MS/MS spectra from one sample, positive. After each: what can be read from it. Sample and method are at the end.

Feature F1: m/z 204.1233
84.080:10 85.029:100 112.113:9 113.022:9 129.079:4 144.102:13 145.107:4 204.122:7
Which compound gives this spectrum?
The ion is C9H18NO4+. (p = 1.00). RT 0.3 min.
Peak formulas, by exact mass: 84.080 = C5H10N+ | 85.029 = C4H5O2+ | 112.113 = C7H14N+ | 144.102 = C7H14NO2+ | 204.122 = precursor

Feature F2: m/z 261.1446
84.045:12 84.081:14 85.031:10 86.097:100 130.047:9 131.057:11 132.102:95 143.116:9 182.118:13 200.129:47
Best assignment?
Ion C11H21N2O5+, likely [M+H]+ of C11H20N2O5; structure open. (p = 0.95). RT 0.4 min.
Peak formulas, by exact mass: 84.045 = C4H6NO+ | 84.081 = C5H10N+ | 86.097 = C5H12N+ | 132.102 = C6H14NO2+ | 182.118 = C10H16NO2+ | 200.129 = C10H18NO3+
Candidates for C11H20N2O5 [M+H]+, with the chance of each: gamma-Glutamylleucine, CC(C)CC(NC(=O)CCC(N)C(=O)O)C(=O)O: 0.22 | gamma-Glu-Ile, CCC(C)C(NC(=O)CCC(N)C(=O)O)C(=O)O: 0.09 | 2-[[(4S)-4-amino-4-carboxybutanoyl]amino]hexanoic acid, CCCCC(NC(=O)CCC(N)C(=O)O)C(=O)O: 0.05 | Glu-Leu, CC(C)CC(NC(=O)C(N)CCC(=O)O)C(=O)O: 0.04 | something else: 0.60

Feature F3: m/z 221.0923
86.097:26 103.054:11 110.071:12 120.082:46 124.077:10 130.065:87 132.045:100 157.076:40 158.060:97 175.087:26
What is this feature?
Ion C11H13N2O3+, likely [M+H]+ of C11H12N2O3; structure open. Class: Indoles and derivatives. (p = 0.96). RT 0.6 min.
Peak formulas, by exact mass: 103.054 = C8H7+ | 120.082 = C8H10N+ | 124.077 = C7H10NO+ | 130.065 = C9H8N+ | 132.045 = C8H6NO+ | 157.076 = C10H9N2+ | 158.060 = C10H8NO+ | 175.087 = C10H11N2O+
Candidates for C11H12N2O3 [M+H]+, with the chance of each: Oxindolylalanine, NC(CC1C(=O)Nc2ccccc21)C(=O)O: 0.39 | 2-amino-3-(3-hydroxyindol-3-yl)propanoic acid, NC(CC1(O)C=Nc2ccccc21)C(=O)O: 0.05 | 2-(3-amino-2-oxo-3,4-dihydro-1H-quinolin-4-yl)acetic acid, NC1C(=O)Nc2ccccc2C1CC(=O)O: 0.04 | NC1CC2(O)C(O)c3ccccc3N2C1=O (in silico): 0.03 | something else: 0.49

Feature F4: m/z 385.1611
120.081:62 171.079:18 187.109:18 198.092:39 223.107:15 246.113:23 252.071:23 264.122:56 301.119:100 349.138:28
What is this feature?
Ion C17H25N2O8+, likely [M+H]+ of C17H24N2O8; structure open. Class: Carboxylic acids and derivatives. (p = 0.93). RT 0.7 min.
Peak formulas, by exact mass: 120.081 = C8H10N+ | 187.109 = C8H15N2O3+ | 198.092 = C13H12NO+ | 223.107 = C11H15N2O3+ | 246.113 = C14H16NO3+ | 252.071 = C8H14NO8+ | 301.119 = C16H17N2O4+
Candidates for C17H24N2O8 [M+H]+, with the chance of each: O=C(O)CNC(=O)C(Cc1ccccc1)NCC(=O)C(O)C(O)C(O)CO (in silico): 0.09 | O=C(O)CNC(=O)C(Cc1ccccc1)NCC1(O)OC(CO)C(O)C1O (in silico): 0.06 | something else: 0.85

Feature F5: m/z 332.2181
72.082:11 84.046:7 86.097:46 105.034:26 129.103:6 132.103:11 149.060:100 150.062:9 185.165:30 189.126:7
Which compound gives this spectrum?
Ion C15H30N3O5+, likely [M+H]+ of C15H29N3O5; structure open. (p = 0.94). RT 0.8 min.
Peak formulas, by exact mass: 86.097 = C5H12N+ | 105.034 = C7H5O+ | 129.103 = C6H13N2O+ | 132.103 = C6H14NO2+ | 149.060 = C9H9O2+ | 185.165 = C10H21N2O+

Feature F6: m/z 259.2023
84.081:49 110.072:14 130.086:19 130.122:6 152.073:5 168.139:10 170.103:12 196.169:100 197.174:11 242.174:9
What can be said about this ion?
Ion C13H27N2O3+, likely [M+H]+ of C13H26N2O3; structure open. (p = 0.92). RT 0.9 min.
Peak formulas, by exact mass: 84.081 = C5H10N+ | 130.086 = C6H12NO2+ | 130.122 = C7H16NO+ | 168.139 = C10H18NO+ | 196.169 = C12H22NO+

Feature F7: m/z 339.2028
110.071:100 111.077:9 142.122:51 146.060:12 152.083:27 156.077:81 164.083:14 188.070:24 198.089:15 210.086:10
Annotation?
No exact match. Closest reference: a known compound, CCC=CCCCNCCC(=O)NC(Cc1cnc[nH]1)C(=O)O ([M+H]+ 323.2078), shifted by +15.9949 (+O). That gives C16H26N4O4 ([M+H]+). Treat the relationship as a lead only. RT 0.9 min.
Peak formulas, by exact mass: 110.071 = C5H8N3+ | 142.122 = C8H16NO+ | 152.083 = C9H12O2+• | 156.077 = C6H10N3O2+ | 198.089 = C10H14O4+•

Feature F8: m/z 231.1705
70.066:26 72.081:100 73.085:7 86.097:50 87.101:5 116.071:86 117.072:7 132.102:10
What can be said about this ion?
Ion C11H23N2O3+, likely [M+H]+ of C11H22N2O3; structure open. (p = 0.99). RT 1.2 min.
Peak formulas, by exact mass: 72.081 = C4H10N+ | 86.097 = C5H12N+ | 116.071 = C5H10NO2+ | 132.102 = C6H14NO2+

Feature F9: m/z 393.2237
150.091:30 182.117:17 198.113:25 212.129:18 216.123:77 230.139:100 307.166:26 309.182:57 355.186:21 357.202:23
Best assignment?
The ion is C17H33N2O8+. Class: Carboxylic acids and derivatives. (p = 0.98). RT 1.3 min.
Peak formulas, by exact mass: 150.091 = C9H12NO+ | 182.117 = C10H16NO2+ | 198.113 = C10H16NO3+ | 212.129 = C11H18NO3+ | 216.123 = C10H18NO4+ | 230.139 = C11H20NO4+ | 307.166 = C16H23N2O4+ | 309.182 = C16H25N2O4+ | 357.202 = C17H29N2O6+

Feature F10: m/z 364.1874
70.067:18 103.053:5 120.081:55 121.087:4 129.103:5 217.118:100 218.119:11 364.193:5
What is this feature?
Ion C18H26N3O5+, likely [M+H]+ of C18H25N3O5; structure open. (p = 0.98). RT 2.8 min.
Peak formulas, by exact mass: 103.053 = C8H7+ | 120.081 = C8H10N+ | 129.103 = C6H13N2O+ | 217.118 = C9H17N2O4+
Candidates for C18H25N3O5 [M+H]+, with the chance of each: Phe-Pro-Thr, CC(O)C(NC(=O)C1CCCN1C(=O)C(N)Cc1ccccc1)C(=O)O: 0.49 | Phe-Thr-Pro, CC(O)C(NC(=O)C(N)Cc1ccccc1)C(=O)N1CCCC1C(=O)O: 0.03 | something else: 0.48

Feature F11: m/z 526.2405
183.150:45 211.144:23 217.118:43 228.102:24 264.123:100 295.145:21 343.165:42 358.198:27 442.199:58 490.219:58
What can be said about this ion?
Ion C24H36N3O10+, likely [M+H]+ of C24H35N3O10; structure open. Class: Carboxylic acids and derivatives. (p = 0.91). RT 2.9 min.
Peak formulas, by exact mass: 183.150 = C10H19N2O+ | 211.144 = C11H19N2O2+ | 217.118 = C9H17N2O4+ | 228.102 = C14H14NO2+ | 264.123 = C14H18NO4+ | 343.165 = C19H23N2O4+ | 358.198 = C16H28N3O6+ | 442.199 = C23H28N3O6+ | 490.219 = C24H32N3O8+
Candidates for C24H35N3O10 [M+H]+, with the chance of each: CC(O)C(NC(=O)C1CCCN1C(=O)C(Cc1ccccc1)NCC(=O)C(O)C(O)C(O)CO)C(=O)O (in silico): 0.16 | something else: 0.84

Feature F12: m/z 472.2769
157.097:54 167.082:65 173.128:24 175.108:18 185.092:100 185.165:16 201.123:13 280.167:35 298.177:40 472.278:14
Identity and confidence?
Ion C21H38N5O7+, likely [M+H]+ of C21H37N5O7; structure open. (p = 0.94). RT 3.0 min.
Peak formulas, by exact mass: 157.097 = C7H13N2O2+ | 167.082 = C8H11N2O2+ | 173.128 = C8H17N2O2+ | 175.108 = C7H15N2O3+ | 185.092 = C8H13N2O3+ | 185.165 = C10H21N2O+ | 201.123 = C9H17N2O3+ | 280.167 = C14H22N3O3+ | 298.177 = C14H24N3O4+ | 472.278 = precursor

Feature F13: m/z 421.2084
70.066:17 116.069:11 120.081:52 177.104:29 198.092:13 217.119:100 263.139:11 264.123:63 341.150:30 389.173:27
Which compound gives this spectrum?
Ion C20H29N4O6+, likely [M+H]+ of C20H28N4O6; structure open. (p = 0.97). RT 3.1 min.
Peak formulas, by exact mass: 70.066 = C4H8N+ | 120.081 = C8H10N+ | 198.092 = C13H12NO+ | 217.119 = C9H17N2O4+ | 263.139 = C14H19N2O3+ | 264.123 = C14H18NO4+ | 341.150 = C19H21N2O4+
Candidates for C20H28N4O6 [M+H]+, with the chance of each: CC(O)C(NC(=O)C1CCCN1C(=O)C(Cc1ccccc1)NC(=O)CN)C(=O)O (in silico): 0.13 | CC(O)C(NC(=O)C(Cc1ccccc1)NC(=O)CN)C(=O)N1CCCC1C(=O)O (in silico): 0.04 | something else: 0.83

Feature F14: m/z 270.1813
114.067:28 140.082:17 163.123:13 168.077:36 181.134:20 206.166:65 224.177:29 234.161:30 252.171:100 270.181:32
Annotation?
Ion C13H24N3O3+, likely [M+H]+ of C13H23N3O3; structure open. (p = 0.95). RT 3.1 min.
Peak formulas, by exact mass: 114.067 = C4H8N3O+ | 140.082 = C6H10N3O+ | 163.123 = C10H15N2+ | 168.077 = C7H10N3O2+ | 181.134 = C10H17N2O+ | 206.166 = C12H20N3+ | 224.177 = C12H22N3O+ | 234.161 = C13H20N3O+ | 252.171 = C13H22N3O2+ | 270.181 = precursor

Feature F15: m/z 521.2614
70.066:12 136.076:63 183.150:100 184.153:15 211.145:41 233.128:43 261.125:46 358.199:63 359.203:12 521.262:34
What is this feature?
Ion C25H37N4O8+, likely [M+H]+ of C25H36N4O8; structure open. Class: Polypeptides. (p = 1.00). RT 3.2 min.
Peak formulas, by exact mass: 70.066 = C4H8N+ | 136.076 = C8H10NO+ | 183.150 = C10H19N2O+ | 211.145 = C11H19N2O2+ | 233.128 = C13H17N2O2+ | 358.199 = C16H28N3O6+ | 521.262 = precursor
Candidates for C25H36N4O8 [M+H]+, with the chance of each: CC(C)CC(NC(=O)C1CCCN1C(=O)C(N)Cc1ccc(O)cc1)C(=O)NC(CCC(=O)O)C(=O)O (in silico): 0.11 | CCC(C)C(NC(=O)C1CCCN1C(=O)C(N)Cc1ccc(O)cc1)C(=O)NC(CCC(=O)O)C(=O)O (in silico): 0.08 | something else: 0.81

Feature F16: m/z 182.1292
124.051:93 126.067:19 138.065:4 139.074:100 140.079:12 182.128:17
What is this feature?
Ion C9H16N3O+, likely [M+H]+ of C9H15N3O; structure open. (p = 0.98). RT 3.3 min.
Peak formulas, by exact mass: 124.051 = C5H6N3O+ | 126.067 = C5H8N3O+ | 139.074 = C6H9N3O+• | 182.128 = precursor

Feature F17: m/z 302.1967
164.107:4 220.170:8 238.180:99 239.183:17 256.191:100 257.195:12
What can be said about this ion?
Ion C15H28NO5+, likely [M+H]+ of C15H27NO5; structure open. (p = 0.91). RT 3.6 min.
Peak formulas, by exact mass: 164.107 = C10H14NO+ | 220.170 = C14H22NO+ | 238.180 = C14H24NO2+ | 256.191 = C14H26NO3+

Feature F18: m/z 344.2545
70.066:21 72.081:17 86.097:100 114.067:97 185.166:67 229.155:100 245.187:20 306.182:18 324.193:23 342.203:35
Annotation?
Ion C17H34N3O4+, likely [M+H]+ of C17H33N3O4; structure open. (p = 0.98). RT 3.6 min.
Peak formulas, by exact mass: 70.066 = C4H8N+ | 72.081 = C4H10N+ | 86.097 = C5H12N+ | 114.067 = C4H8N3O+ | 185.166 = C10H21N2O+ | 229.155 = C11H21N2O3+

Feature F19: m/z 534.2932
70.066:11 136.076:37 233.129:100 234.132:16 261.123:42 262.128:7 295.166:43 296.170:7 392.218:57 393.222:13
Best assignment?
Ion C26H40N5O7+, likely [M+H]+ of C26H39N5O7; structure open. Class: Polypeptides. (p = 0.99). RT 3.6 min.
Peak formulas, by exact mass: 70.066 = C4H8N+ | 136.076 = C8H10NO+ | 233.129 = C13H17N2O2+ | 261.123 = C14H17N2O3+ | 295.166 = C15H23N2O4+ | 392.218 = C20H30N3O5+
Candidates for C26H39N5O7 [M+H]+, with the chance of each: CC(C)CC(NC(=O)C(Cc1ccc(O)cc1)NC(=O)C1CCCN1C(=O)C(C)NC(=O)C(C)N)C(=O)O (in silico): 0.13 | CCC(C)C(NC(=O)C(Cc1ccc(O)cc1)NC(=O)C1CCCN1C(=O)C(C)NC(=O)C(C)N)C(=O)O (in silico): 0.07 | something else: 0.80

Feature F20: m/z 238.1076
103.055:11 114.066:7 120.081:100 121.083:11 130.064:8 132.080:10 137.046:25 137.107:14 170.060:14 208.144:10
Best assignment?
Ion C12H16NO4+, likely [M+H]+ of C12H15NO4; structure open. Class: Carboxylic acids and derivatives. (p = 0.94). RT 3.7 min.
Peak formulas, by exact mass: 103.055 = C8H7+ | 120.081 = C8H10N+ | 130.064 = C9H8N+ | 170.060 = C11H8NO+

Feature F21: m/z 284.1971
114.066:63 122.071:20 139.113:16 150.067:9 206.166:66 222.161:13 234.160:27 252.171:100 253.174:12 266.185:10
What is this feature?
Ion C14H26N3O3+, likely [M+H]+ of C14H25N3O3; structure open. (p = 0.94). RT 3.8 min.
Peak formulas, by exact mass: 114.066 = C4H8N3O+ | 122.071 = C6H8N3+ | 139.113 = C9H15O+ | 206.166 = C12H20N3+ | 222.161 = C12H20N3O+ | 234.160 = C13H20N3O+ | 252.171 = C13H22N3O2+

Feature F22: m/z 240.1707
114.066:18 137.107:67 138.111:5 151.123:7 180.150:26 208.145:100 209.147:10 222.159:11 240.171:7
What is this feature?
Ion C12H22N3O2+, likely [M+H]+ of C12H21N3O2; structure open. (p = 0.97). RT 3.9 min.
Peak formulas, by exact mass: 114.066 = C4H8N3O+ | 137.107 = C8H13N2+ | 151.123 = C9H15N2+ | 180.150 = C10H18N3+ | 208.145 = C11H18N3O+ | 240.171 = precursor

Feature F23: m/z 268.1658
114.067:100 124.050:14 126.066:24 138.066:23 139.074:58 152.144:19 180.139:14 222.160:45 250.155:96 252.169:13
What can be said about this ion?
Ion C13H22N3O3+, likely [M+H]+ of C13H21N3O3; structure open. Class: Carboxylic acids and derivatives. (p = 0.92). RT 3.9 min.
Peak formulas, by exact mass: 114.067 = C4H8N3O+ | 124.050 = C5H6N3O+ | 126.066 = C5H8N3O+ | 138.066 = C6H8N3O+ | 139.074 = C6H9N3O+• | 152.144 = C10H18N+ | 180.139 = C11H18NO+ | 222.160 = C12H20N3O+ | 250.155 = C13H20N3O2+

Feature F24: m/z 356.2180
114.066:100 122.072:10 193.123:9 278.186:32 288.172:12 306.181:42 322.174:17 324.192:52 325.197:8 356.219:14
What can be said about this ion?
The ion is C17H30N3O5+. (p = 0.91). RT 3.9 min.
Peak formulas, by exact mass: 114.066 = C4H8N3O+ | 122.072 = C6H8N3+ | 193.123 = C12H17O2+ | 278.186 = C15H24N3O2+ | 288.172 = C16H22N3O2+ | 306.181 = C16H24N3O3+ | 324.192 = C16H26N3O4+ | 356.219 = precursor

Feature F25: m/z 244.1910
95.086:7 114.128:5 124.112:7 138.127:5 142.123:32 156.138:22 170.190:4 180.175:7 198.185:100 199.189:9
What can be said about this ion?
Ion C13H26NO3+, likely [M+H]+ of C13H25NO3; structure open. (p = 1.00). RT 4.1 min.
Peak formulas, by exact mass: 95.086 = C7H11+ | 114.128 = C7H16N+ | 124.112 = C8H14N+ | 138.127 = C9H16N+ | 142.123 = C8H16NO+ | 156.138 = C9H18NO+ | 170.190 = C11H24N+ | 180.175 = C12H22N+ | 198.185 = C12H24NO+

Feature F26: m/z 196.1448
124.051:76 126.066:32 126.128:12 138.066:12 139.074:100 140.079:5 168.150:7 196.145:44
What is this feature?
Ion C10H18N3O+, likely [M+H]+ of C10H17N3O; structure open. (p = 0.92). RT 4.1 min.
Peak formulas, by exact mass: 124.051 = C5H6N3O+ | 126.066 = C5H8N3O+ | 126.128 = C8H16N+ | 138.066 = C6H8N3O+ | 139.074 = C6H9N3O+• | 168.150 = C9H18N3+ | 196.145 = precursor
Candidates for C10H17N3O [M+H]+, with the chance of each: CCCCCC=C1C(=O)NC(=N)N1C (in silico): 0.15 | 4-[[methyl(pentyl)amino]methylidene]-1H-imidazol-5-one, CCCCCN(C)C=C1N=CNC1=O: 0.06 | 2-amino-4-methyl-5-(3-methylbutyl)-1H-pyrimidin-6-one, Cc1nc(N)[nH]c(=O)c1CCC(C)C: 0.04 | something else: 0.75

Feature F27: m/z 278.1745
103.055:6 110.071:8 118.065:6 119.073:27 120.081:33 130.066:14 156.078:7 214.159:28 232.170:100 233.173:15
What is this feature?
Ion C16H24NO3+, likely [M+H]+ of C16H23NO3; structure open. Class: Carboxylic acids and derivatives. (p = 0.97). RT 4.4 min.
Peak formulas, by exact mass: 103.055 = C8H7+ | 118.065 = C8H8N+ | 119.073 = C8H9N+• | 120.081 = C8H10N+ | 130.066 = C9H8N+ | 214.159 = C15H20N+ | 232.170 = C15H22NO+
Candidates for C16H23NO3 [M+H]+, with the chance of each: CCCCCC(=O)CNC(Cc1ccccc1)C(=O)O (in silico): 0.18 | something else: 0.82

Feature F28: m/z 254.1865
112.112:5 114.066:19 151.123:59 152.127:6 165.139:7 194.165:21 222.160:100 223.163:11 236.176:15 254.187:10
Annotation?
Ion C13H24N3O2+, likely [M+H]+ of C13H23N3O2; structure open. (p = 0.78). RT 4.4 min.
Peak formulas, by exact mass: 112.112 = C7H14N+ | 114.066 = C4H8N3O+ | 151.123 = C9H15N2+ | 165.139 = C10H17N2+ | 194.165 = C11H20N3+ | 222.160 = C12H20N3O+ | 236.176 = C13H22N3O+ | 254.187 = precursor

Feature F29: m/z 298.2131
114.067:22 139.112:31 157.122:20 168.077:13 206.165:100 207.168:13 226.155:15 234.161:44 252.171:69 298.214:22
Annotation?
Ion C15H28N3O3+, likely [M+H]+ of C15H27N3O3; structure open. (p = 0.77). RT 4.5 min.
Peak formulas, by exact mass: 114.067 = C4H8N3O+ | 139.112 = C9H15O+ | 157.122 = C9H17O2+ | 168.077 = C7H10N3O2+ | 206.165 = C12H20N3+ | 226.155 = C11H20N3O2+ | 234.161 = C13H20N3O+ | 252.171 = C13H22N3O2+ | 298.214 = precursor

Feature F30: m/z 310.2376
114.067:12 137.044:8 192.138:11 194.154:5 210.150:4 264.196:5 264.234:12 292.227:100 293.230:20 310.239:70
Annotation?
The ion is C18H32NO3+. (p = 1.00). RT 4.6 min.
Peak formulas, by exact mass: 192.138 = C12H18NO+ | 194.154 = C12H20NO+ | 210.150 = C12H20NO2+ | 264.196 = C16H26NO2+ | 292.227 = C18H30NO2+ | 310.239 = precursor

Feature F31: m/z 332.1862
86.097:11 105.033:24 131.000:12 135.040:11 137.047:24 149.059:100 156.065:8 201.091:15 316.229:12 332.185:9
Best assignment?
The ion is C19H26NO4+. (p = 0.99). RT 4.8 min.
Peak formulas, by exact mass: 86.097 = C5H12N+ | 105.033 = C7H5O+ | 137.047 = C7H7NO2+• | 149.059 = C9H9O2+ | 156.065 = C7H10NO3+ | 201.091 = C13H13O2+ | 332.185 = precursor

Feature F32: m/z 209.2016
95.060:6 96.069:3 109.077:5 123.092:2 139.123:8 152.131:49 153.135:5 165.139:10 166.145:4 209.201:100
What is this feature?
Ion C13H25N2+, likely [M+H]+ of C13H24N2; structure open. Class: Azoles. (p = 0.96). RT 4.9 min.
Peak formulas, by exact mass: 95.060 = C5H7N2+ | 123.092 = C7H11N2+ | 139.123 = C8H15N2+ | 165.139 = C10H17N2+ | 209.201 = precursor
Candidates for C13H24N2 [M+H]+, with the chance of each: 2,5-dipentyl-1H-imidazole, CCCCCc1cnc(CCCCC)[nH]1: 0.24 | 3,5-dipentyl-1H-pyrazole, CCCCCc1cc(CCCCC)[nH]n1: 0.09 | 4,5-dipentyl-1H-imidazole, CCCCCc1nc[nH]c1CCCCC: 0.08 | something else: 0.59

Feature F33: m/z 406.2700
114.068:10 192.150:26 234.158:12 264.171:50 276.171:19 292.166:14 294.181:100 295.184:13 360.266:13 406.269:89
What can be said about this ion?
Tentative composition C22H36N3O4+. (p = 0.87). RT 5.2 min.
Peak formulas, by exact mass: 192.150 = C11H18N3+ | 264.171 = C14H22N3O2+ | 276.171 = C15H22N3O2+ | 292.166 = C15H22N3O3+ | 294.181 = C15H24N3O3+ | 360.266 = C21H34N3O2+ | 406.269 = precursor

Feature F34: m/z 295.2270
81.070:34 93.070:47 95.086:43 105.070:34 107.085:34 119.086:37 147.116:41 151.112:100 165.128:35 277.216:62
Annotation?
The ion is C18H31O3+. Class: Fatty Acyls. (p = 1.00). RT 5.2 min.
Peak formulas, by exact mass: 81.070 = C6H9+ | 93.070 = C7H9+ | 95.086 = C7H11+ | 105.070 = C8H9+ | 107.085 = C8H11+ | 119.086 = C9H11+ | 151.112 = C10H15O+ | 165.128 = C11H17O+ | 277.216 = C18H29O2+

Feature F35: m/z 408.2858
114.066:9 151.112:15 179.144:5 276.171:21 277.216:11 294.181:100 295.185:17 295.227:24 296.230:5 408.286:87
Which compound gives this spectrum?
Level 4: C22H37N3O4 | [M+H]+. RT 5.2 min.
Peak formulas, by exact mass: 114.066 = C4H8N3O+ | 151.112 = C10H15O+ | 179.144 = C12H19O+ | 276.171 = C15H22N3O2+ | 277.216 = C18H29O2+ | 294.181 = C15H24N3O3+ | 295.227 = C18H31O3+ | 408.286 = precursor

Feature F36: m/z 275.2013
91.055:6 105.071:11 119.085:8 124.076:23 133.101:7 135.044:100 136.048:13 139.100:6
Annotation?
The ion is C18H27O2+. (p = 0.99). RT 5.5 min.
Peak formulas, by exact mass: 91.055 = C7H7+ | 105.071 = C8H9+ | 119.085 = C9H11+ | 133.101 = C10H13+ | 135.044 = C8H7O2+
Candidates for C18H26O2 [M+H]+, with the chance of each: 5-undec-1-enyl-1,3-benzodioxole, CCCCCCCCCC=Cc1ccc2c(c1)OCO2: 0.14 | something else: 0.86

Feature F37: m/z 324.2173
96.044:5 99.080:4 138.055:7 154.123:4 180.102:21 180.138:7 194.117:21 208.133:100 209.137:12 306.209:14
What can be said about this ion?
Ion C18H30NO4+, likely [M+H]+ of C18H29NO4; structure open. (p = 0.91). RT 5.7 min.
Peak formulas, by exact mass: 96.044 = C5H6NO+ | 99.080 = C6H11O+ | 138.055 = C7H8NO2+ | 154.123 = C9H16NO+ | 180.102 = C10H14NO2+ | 180.138 = C11H18NO+ | 194.117 = C11H16NO2+ | 208.133 = C12H18NO2+

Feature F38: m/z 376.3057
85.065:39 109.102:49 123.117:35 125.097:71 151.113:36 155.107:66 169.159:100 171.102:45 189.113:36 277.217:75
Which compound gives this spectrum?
Ion C20H42NO5+, likely [M+NH4]+ of C20H38O5; structure open. Class: Fatty Acyls. (p = 0.93). RT 6.1 min.
Peak formulas, by exact mass: 85.065 = C5H9O+ | 109.102 = C8H13+ | 123.117 = C9H15+ | 125.097 = C8H13O+ | 151.113 = C10H15O+ | 155.107 = C9H15O2+ | 169.159 = C11H21O+ | 171.102 = C9H15O3+ | 189.113 = C9H17O4+ | 277.217 = C18H29O2+

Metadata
Source given for the study: food metagenome
MS platform: maXis
Run details: method: C18 reverse phase UHPLC, ESI positive, Bruker maXis impact HD; setting: solid material, frozen; material: Salami_dry_or_hard; extract: ethanol-water (19:1)
Study: GFOP - Food - Beverage - Data set 1
MassIVE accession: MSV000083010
